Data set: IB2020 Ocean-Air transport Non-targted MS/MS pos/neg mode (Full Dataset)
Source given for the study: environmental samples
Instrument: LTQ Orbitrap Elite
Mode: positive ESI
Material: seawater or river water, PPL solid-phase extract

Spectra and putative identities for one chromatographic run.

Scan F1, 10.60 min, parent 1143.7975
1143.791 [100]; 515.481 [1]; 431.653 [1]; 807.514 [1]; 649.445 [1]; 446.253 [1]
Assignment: No confident match or formula.

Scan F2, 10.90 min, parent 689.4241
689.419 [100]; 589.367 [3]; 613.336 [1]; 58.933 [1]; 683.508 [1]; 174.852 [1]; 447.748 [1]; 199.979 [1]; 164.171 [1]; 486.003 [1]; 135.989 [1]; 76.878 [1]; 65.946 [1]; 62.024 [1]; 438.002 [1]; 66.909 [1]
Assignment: No confident match or formula.

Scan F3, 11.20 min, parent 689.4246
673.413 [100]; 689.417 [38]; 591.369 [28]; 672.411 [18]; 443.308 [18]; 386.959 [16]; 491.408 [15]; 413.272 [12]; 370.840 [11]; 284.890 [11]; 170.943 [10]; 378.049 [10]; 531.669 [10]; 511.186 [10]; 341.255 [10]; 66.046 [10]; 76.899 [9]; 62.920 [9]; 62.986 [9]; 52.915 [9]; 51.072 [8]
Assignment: Not annotated.

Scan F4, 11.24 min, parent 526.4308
133.085 [100]; 89.059 [85]; 177.111 [24]; 327.199 [15] C14H31O8+; 107.070 [10] C4H11O3+; 71.085 [10] C5H11+; 85.101 [9] C6H13+; 69.083 [4]; 117.071 [4]; 487.345 [3]; 356.961 [3]; 223.220 [3]; 132.111 [3]; 195.061 [3]; 432.034 [3]; 463.447 [3]; 344.277 [3]; 60.081 [3]; 68.949 [3]
Assignment: Likely formula C27H56O8 ([M+NH4]+, ion C27H60NO8+). Class: Organooxygen compounds.
Structure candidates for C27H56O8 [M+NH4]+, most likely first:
  CCCCCCCCCCCCCOCCOCCOCCOCCOCCOCCOCCO, p=19%
  CCCCCCCCCCCC(C)OCCOCCOCCOCCOCCOCCOCCO (in silico), p=10%
  other, p=71%

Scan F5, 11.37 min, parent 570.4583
133.085 [100]; 89.059 [99] C4H9O2+; 177.111 [26] C8H17O4+; 71.085 [14] C5H11+; 85.101 [11] C6H13+; 107.070 [10] C4H11O3+; 57.069 [6] C4H9+; 371.225 [4] C16H35O9+; 87.044 [4] C4H7O2+; 266.285 [4]; 151.096 [4]; 130.086 [3]; 117.091 [3]; 73.064 [3]; 284.293 [3]; 239.149 [3]; 183.211 [3]
Assignment: Likely formula C29H60O9 ([M+NH4]+, ion C29H64NO9+). Class: Organooxygen compounds.
Structure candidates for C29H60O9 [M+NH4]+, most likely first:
  CCCCCCCCCCCC(C)OCCOCCOCCOCCOCCOCCOCCOCCO, p=26%
  CCCCCCCCCCCCCOCCOCCOCCOCCOCCOCCOCCOCCO, p=14%
  CCCCCCCCCCC(CC)OCCOCCOCCOCCOCCOCCOCCOCCO (in silico), p=4%
  CCCCCCC(CCCCCC)OCCOCCOCCOCCOCCOCCOCCOCCO (in silico), p=3%
  other, p=53%

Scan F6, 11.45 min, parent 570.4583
89.059 [100] C4H9O2+; 133.085 [93]; 177.112 [23] C8H17O4+; 71.085 [15] C5H11+; 85.101 [14] C6H13+; 107.069 [10] C4H11O3+; 57.070 [8] C4H9+; 117.090 [6] C6H13O2+; 221.137 [5] C10H21O5+; 371.222 [5]; 131.069 [4] C6H11O3+; 456.537 [4]; 377.750 [3]; 527.750 [3]; 240.243 [3]; 66.926 [3]; 322.729 [3]; 327.197 [3]; 73.064 [3]; 185.026 [3]; 483.670 [3]; 208.939 [3]
Assignment: Likely formula C29H60O9 ([M+NH4]+, ion C29H64NO9+). Class: Organooxygen compounds.
Structure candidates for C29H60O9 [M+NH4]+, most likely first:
  CCCCCCCCCCCC(C)OCCOCCOCCOCCOCCOCCOCCOCCO, p=26%
  CCCCCCCCCCCCCOCCOCCOCCOCCOCCOCCOCCOCCO, p=14%
  CCCCCCCCCCC(CC)OCCOCCOCCOCCOCCOCCOCCOCCO (in silico), p=4%
  CCCCCCC(CCCCCC)OCCOCCOCCOCCOCCOCCOCCOCCO (in silico), p=3%
  other, p=53%

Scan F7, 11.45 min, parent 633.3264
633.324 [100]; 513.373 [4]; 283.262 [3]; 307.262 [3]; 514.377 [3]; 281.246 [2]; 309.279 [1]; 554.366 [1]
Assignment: Unknown.

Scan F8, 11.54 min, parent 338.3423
338.341 [100] C22H44NO+ precursor; 303.304 [47] C22H39+; 321.314 [43] C22H41O+; 97.101 [34] C7H13+; 83.085 [28] C6H11+; 135.116 [25] C10H15+; 111.116 [24] C8H15+; 114.091 [21] C6H12NO+; 149.132 [21] C11H17+; 95.085 [20] C7H11+; 109.101 [18] C8H13+; 128.106 [17] C7H14NO+; 121.101 [15] C9H13+; 81.069 [14] C6H9+; 163.148 [13] C12H19+; 69.069 [13]; 142.122 [13] C8H16NO+; 123.116 [13] C9H15+; 100.075 [12] C5H10NO+; 139.111 [11] C9H15O+; 156.138 [11] C9H18NO+; 125.096 [10] C8H13O+
Assignment: Lipid FA 22:1 amide (C22H43NO, [M+H]+), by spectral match. (fatty acid amide)

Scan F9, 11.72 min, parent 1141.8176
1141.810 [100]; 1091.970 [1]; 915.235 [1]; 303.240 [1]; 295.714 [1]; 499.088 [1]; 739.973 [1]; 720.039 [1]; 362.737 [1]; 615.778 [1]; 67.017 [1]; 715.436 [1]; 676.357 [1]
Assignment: Not annotated.

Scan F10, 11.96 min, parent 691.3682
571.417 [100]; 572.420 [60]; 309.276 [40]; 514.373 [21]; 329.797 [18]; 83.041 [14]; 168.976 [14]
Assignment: No confident match or formula.

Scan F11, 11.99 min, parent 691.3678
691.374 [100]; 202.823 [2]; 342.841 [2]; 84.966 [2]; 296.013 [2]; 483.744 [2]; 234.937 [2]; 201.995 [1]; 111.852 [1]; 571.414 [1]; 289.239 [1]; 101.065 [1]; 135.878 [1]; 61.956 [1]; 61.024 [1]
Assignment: No confident match or formula.

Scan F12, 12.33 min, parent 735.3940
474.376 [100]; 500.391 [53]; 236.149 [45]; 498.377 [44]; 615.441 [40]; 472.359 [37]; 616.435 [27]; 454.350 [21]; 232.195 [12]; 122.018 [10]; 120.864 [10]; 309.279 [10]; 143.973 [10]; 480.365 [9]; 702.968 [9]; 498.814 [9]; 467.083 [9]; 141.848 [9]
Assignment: Unknown.

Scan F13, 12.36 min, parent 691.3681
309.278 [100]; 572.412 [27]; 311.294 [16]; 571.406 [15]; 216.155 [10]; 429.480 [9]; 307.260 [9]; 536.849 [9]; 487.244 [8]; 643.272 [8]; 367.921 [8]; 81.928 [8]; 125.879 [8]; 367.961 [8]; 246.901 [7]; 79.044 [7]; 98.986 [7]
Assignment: No confident match or formula.

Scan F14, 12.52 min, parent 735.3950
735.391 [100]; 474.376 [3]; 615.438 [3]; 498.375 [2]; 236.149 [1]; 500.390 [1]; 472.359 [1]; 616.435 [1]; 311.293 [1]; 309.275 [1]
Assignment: Unknown.

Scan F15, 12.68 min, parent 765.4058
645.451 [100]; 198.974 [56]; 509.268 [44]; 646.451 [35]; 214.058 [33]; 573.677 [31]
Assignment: No confident match or formula.

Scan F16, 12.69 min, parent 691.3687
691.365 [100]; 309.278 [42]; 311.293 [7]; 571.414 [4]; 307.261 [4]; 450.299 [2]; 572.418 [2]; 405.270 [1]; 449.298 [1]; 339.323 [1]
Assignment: Unassigned.

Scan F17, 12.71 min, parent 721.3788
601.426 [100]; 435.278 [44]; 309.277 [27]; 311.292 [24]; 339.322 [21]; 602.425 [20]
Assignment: No confident match or formula.

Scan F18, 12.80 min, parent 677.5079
677.502 [100] C37H70N2NaO7+ precursor; 435.281 [39] C22H40N2NaO5+; 590.473 [20] C34H65NNaO5+; 436.285 [12]; 591.476 [9]; 128.031 [9] C3H7NNaO3+; 659.493 [5] C37H68N2NaO6+; 348.250 [3] C19H35NNaO3+; 572.462 [3] C34H63NNaO4+; 660.497 [3]; 417.270 [3] C22H38N2NaO4+; 309.278 [2] C20H37O2+; 544.467 [2] C33H63NNaO3+; 592.478 [2]; 437.286 [2]; 615.505 [2] C36H68N2NaO4+; 449.297 [1]; 573.465 [1]; 297.277 [1]; 557.401 [1]; 311.293 [1]; 418.274 [1]
Assignment: Likely formula C37H70N2O7 ([M+Na]+, ion C37H70N2NaO7+). Class: Carboxylic acids and derivatives.
Structure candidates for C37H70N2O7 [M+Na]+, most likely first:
  CC(C)CCCCCCCCCCCC(=O)OC(CCCCCCCCCCCC(C)C)CC(=O)NCC(=O)NC(CO)C(=O)O, p=48%
  NAGlySer 15:0/17:0, CCCCCCCCCCCCCCC(=O)OC(CCCCCCCC)CCCCCCCC(=O)NCC(=O)NC(CO)C(=O)O, p=7%
  CCCC(C)CCCCCCCCCC(CC(=O)NCC(=O)NC(CO)C(=O)O)OC(=O)CCCCCCCCCCCC(C)C, p=5%
  other, p=40%

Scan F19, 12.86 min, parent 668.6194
311.293 [100] C20H39O2+; 283.262 [91] C18H35O2+; 488.148 [5]; 54.975 [4]; 444.229 [4]; 321.695 [4]; 598.709 [4]; 291.247 [4]; 58.965 [4]; 205.964 [4]; 410.674 [4]; 84.944 [4]; 104.098 [4]; 60.989 [3]
Assignment: Ion formula C41H82NO5+; adduct and structure open.

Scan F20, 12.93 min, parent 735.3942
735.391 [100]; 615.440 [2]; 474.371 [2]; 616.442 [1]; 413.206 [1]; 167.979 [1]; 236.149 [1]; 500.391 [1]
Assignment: Not annotated.
